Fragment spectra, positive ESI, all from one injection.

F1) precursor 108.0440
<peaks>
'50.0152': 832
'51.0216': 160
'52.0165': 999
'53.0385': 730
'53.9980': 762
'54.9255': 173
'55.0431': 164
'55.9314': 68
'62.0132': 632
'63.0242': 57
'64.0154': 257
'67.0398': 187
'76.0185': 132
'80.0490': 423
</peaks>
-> The ion is C6H6NO+. (p = 0.94). tR 0.3 min.

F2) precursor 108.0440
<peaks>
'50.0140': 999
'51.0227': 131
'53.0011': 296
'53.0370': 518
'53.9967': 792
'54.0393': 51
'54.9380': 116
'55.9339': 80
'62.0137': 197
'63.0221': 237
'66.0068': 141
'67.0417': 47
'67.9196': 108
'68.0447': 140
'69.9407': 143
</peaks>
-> Peaks explained: 63.0221 C5H3+, 53.9967 C2NO+, 53.0370 C4H5+, 53.0011 C3HO+. The ion is C6H6NO+. (p = 0.94). tR 0.4 min.

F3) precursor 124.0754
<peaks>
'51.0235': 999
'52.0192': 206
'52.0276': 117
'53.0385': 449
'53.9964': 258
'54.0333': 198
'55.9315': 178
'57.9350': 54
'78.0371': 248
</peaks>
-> Ion C7H10NO+, likely [M+H]+ of C7H9NO; structure open. (p = 0.94). tR 0.5 min.

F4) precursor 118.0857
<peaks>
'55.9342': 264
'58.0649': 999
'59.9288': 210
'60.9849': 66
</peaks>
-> The ion is C5H12NO2+. (p = 0.99). tR 0.3 min.

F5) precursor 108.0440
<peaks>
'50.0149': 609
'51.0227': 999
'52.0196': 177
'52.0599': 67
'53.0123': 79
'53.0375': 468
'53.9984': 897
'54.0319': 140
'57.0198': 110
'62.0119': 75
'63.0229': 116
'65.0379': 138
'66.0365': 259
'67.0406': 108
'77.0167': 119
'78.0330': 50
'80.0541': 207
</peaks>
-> Fragment formulas: 53.9984 C2NO+, 51.0227 C4H3+. The ion is C6H6NO+. (p = 0.94). tR 0.3 min.

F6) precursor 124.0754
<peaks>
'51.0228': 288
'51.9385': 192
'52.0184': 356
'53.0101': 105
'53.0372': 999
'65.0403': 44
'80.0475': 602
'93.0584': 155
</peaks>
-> Ion C7H10NO+, likely [M+H]+ of C7H9NO; structure open. (p = 0.92). tR 0.5 min.

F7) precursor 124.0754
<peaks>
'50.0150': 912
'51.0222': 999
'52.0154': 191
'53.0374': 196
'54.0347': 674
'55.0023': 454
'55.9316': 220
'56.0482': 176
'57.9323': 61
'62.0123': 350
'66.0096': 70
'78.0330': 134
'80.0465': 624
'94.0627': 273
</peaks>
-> Ion C7H10NO+, likely [M+H]+ of C7H9NO; structure open. (p = 0.91). tR 0.5 min.

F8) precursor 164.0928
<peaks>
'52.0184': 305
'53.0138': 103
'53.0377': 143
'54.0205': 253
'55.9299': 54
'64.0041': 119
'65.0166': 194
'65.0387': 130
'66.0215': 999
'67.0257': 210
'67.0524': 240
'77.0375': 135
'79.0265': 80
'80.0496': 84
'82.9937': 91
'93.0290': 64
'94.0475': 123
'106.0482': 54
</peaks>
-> Main product ions: 80.0496 C5H6N+, 53.0377 C4H5+, 53.0138 C2HN2+, 52.0184 C3H2N+. Ion C7H10N5+, likely [M+H]+ of C7H9N5; structure open. (p = 0.94). tR 0.5 min.
Possible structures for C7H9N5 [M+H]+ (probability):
- 43% 6-dimethylaminopurine, CN(C)c1ncnc2nc[nH]c12
- 5% N,N-dimethylpurin-4-amine, CN(C)C12N=CN=CC1=NC=N2
- 52% not listed

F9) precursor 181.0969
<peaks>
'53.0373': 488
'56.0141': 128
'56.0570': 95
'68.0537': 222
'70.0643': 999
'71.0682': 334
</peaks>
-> The ion is C9H13N2O2+. (p = 0.99). tR 0.6 min.

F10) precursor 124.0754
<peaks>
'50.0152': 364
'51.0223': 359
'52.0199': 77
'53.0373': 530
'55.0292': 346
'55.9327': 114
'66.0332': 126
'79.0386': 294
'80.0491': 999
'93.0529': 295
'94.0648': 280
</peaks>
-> Ion C7H10NO+, likely [M+H]+ of C7H9NO; structure open. (p = 0.99). tR 0.5 min.
Possible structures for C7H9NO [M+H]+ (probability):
- 47% 4-Methoxyaniline, COc1ccc(N)cc1
- 5% 4-amino-2-methylphenol, Cc1cc(N)ccc1O
- 4% 2,6-dimethyl-1-oxidopyridin-1-ium, Cc1cccc(C)[n+]1[O-]
- 44% not listed

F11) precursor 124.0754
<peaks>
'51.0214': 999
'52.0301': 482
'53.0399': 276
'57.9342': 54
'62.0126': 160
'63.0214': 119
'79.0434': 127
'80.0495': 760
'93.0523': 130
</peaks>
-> Ion C7H10NO+, likely [M+H]+ of C7H9NO; structure open. (p = 0.92). tR 0.5 min.

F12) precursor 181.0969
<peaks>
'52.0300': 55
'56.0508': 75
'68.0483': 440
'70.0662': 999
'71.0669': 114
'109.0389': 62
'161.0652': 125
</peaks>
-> The ion is C9H13N2O2+. (p = 0.99). tR 0.6 min.

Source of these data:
Organism: Antarctic bacteria
Acquired on: Agilent QTOF
Medium: M2
Study: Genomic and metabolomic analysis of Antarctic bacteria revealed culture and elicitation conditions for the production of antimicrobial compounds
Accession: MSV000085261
